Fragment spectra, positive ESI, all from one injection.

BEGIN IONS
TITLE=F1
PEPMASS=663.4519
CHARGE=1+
57.070 15 C4H9+
327.077 18 C18H16O4P+
383.140 47 C22H24O4P+
384.143 6
439.202 74 C26H32O4P+
440.206 10
495.265 100 C30H40O4P+
496.268 19
551.327 29 C34H48O4P+
552.331 6
607.390 17 C38H56O4P+ (C4H8 lost)
608.392 4
663.450 5 C42H64O4P+ (precursor)
END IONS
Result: The ion is C42H64O4P+. Class: Organic phosphoric acids and derivatives. Retention time: 673 s.

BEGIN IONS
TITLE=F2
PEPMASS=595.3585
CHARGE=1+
58.065 2
81.070 3
95.085 3
109.101 2
114.055 5
157.097 3
191.031 2
194.117 8
313.104 100 C16H18NaO5+
314.107 8
354.130 5
396.381 2
453.307 4
454.311 2
481.302 3
595.358 89 C34H52NaO7+ (precursor)
END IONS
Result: Likely formula C34H52O7 ([M+Na]+, ion C34H52NaO7+). Retention time: 545 s.

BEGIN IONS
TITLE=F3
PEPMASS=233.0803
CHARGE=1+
57.070 2
73.028 7 C3H5O2+
73.065 4
105.070 2
151.039 2
161.059 2
161.096 15 C11H13O+ (C2O3 lost)
174.067 8
175.075 25 C11H11O2+ (C2H2O2 lost)
177.113 2
185.060 14 C12H9O2+ (CH4O2 lost)
188.091 2
189.091 26 C12H13O2+ (CO2 lost)
189.126 2
191.070 100 C11H11O3+ (C2H2O lost)
192.073 4
193.049 2
195.065 7 C10H11O4+ (C3H2 lost)
197.081 5
207.064 4
217.085 80
218.088 5
END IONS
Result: Tentative composition C13H13O4+. Retention time: 697 s.

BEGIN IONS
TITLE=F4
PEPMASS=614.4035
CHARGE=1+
56.050 4 C3H6N+
57.070 4 C4H9+
67.054 4 C5H7+
69.070 7 C5H9+
81.070 10 C6H9+
83.085 5 C6H11+
86.060 42 C4H8NO+
95.085 13 C7H11+
97.101 5 C7H13+
105.070 5 C8H9+
107.085 4 C8H11+
109.101 9 C8H13+
119.085 4 C9H11+
133.101 5 C10H13+
135.080 6 C9H11O+
147.116 5 C11H15+
163.039 9 C9H7O3+
189.018 7
207.028 10 C10H7O5+
257.117 6 C16H17O3+
259.241 4 C19H31+
264.268 6 C18H34N+
276.268 7 C19H34N+
294.278 100 C19H36NO+
295.282 12
303.122 39 C17H19O5+
312.289 23 C19H38NO2+
614.403 9 C36H56NO7+ (precursor)
END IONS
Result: Tentative composition C36H56NO7+. Retention time: 446 s.

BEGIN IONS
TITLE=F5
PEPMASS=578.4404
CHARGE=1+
55.054 4
57.070 8 C4H9+
62.060 3
67.054 9 C5H7+
69.070 7 C5H9+
71.085 5 C5H11+
81.070 25 C6H9+
83.085 6 C6H11+
84.081 9 C5H10N+
85.101 3
93.070 2
95.085 15 C7H11+
97.101 4 C7H13+
102.091 38 C5H12NO+
109.101 6 C8H13+
115.039 8 C5H7O3+
119.085 4 C9H11+
121.101 3
123.117 37 C9H15+
128.107 2
307.262 24 C20H35O2+
324.289 2
364.320 100 C23H42NO2+
365.323 12
390.335 5 C25H44NO2+
578.440 39 C34H60NO6+ (precursor)
END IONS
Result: Tentative composition C34H60NO6+. Retention time: 460 s.

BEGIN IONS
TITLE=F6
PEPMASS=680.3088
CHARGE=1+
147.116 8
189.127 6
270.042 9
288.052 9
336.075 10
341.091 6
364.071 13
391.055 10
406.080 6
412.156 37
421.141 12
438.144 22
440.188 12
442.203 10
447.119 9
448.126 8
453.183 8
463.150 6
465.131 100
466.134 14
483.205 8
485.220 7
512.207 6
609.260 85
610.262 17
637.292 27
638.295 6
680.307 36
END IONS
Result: Unknown. Retention time: 514 s.

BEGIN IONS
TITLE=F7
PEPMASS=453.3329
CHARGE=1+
55.055 3
57.070 9 C4H9+
69.070 5 C5H9+
86.060 12
89.060 32
100.112 3
101.096 3
107.070 4 C4H11O3+
111.044 3
145.122 26 C8H17O2+
146.126 3
155.070 32 C8H11O3+
156.073 3
157.086 4
163.133 30 C8H19O3+
168.138 21
173.081 4
187.036 100 C9H8NaO3+
188.038 3
194.117 8
212.127 3
217.107 11
228.062 3
255.158 9
273.170 3
317.195 12
318.200 3
453.334 41 C28H46NaO3+ (precursor)
END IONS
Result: The ion is C28H46NaO3+. This ion alone may not settle the call. Retention time: 611 s.

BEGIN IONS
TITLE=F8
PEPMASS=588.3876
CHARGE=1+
55.054 3
67.054 4 C5H7+
81.033 6 C5H5O+
81.070 21 C6H9+
95.085 42 C7H11+
97.101 4
99.080 7 C6H11O+
105.070 3
123.044 12 C7H7O2+
123.080 58 C8H11O+
124.084 3
141.091 10 C8H13O2+
151.039 8 C8H7O3+
167.034 31 C8H7O4+
169.049 20 C8H9O4+
177.054 4 C10H9O3+
181.050 3
189.055 4 C11H9O3+
193.049 28 C10H9O4+
195.028 43 C9H7O5+
205.049 8 C11H9O4+
221.044 4
227.106 3
245.117 6 C15H17O3+
255.101 3
273.112 20 C16H17O4+
291.122 100 C16H19O5+
292.125 9
END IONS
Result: Likely formula C34H50O7 ([M+NH4]+, ion C34H54NO7+). Retention time: 523 s.

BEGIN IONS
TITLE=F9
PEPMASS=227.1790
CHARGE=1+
157.101 100 C12H13+ (C5H10 lost)
158.104 6
163.965 2
171.117 9 C13H15+ (C4H8 lost)
185.132 4
213.163 6 C16H21+ (CH2 lost)
227.179 72 C17H23+ (precursor)
END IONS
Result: The ion is C17H23+. Retention time: 455 s.

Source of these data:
Organism or sample type: Alternaria
Mass spectrometer: Q Exactive
Sample metadata: time: 3 weeks; material: fungal culture extract; method: C18 reverse phase, positive ESI, Q Exactive; extract: ethyl acetate
Title: Chemical and Genetic Fungal Diversity
Keywords: LCMS, ALTERNARIA
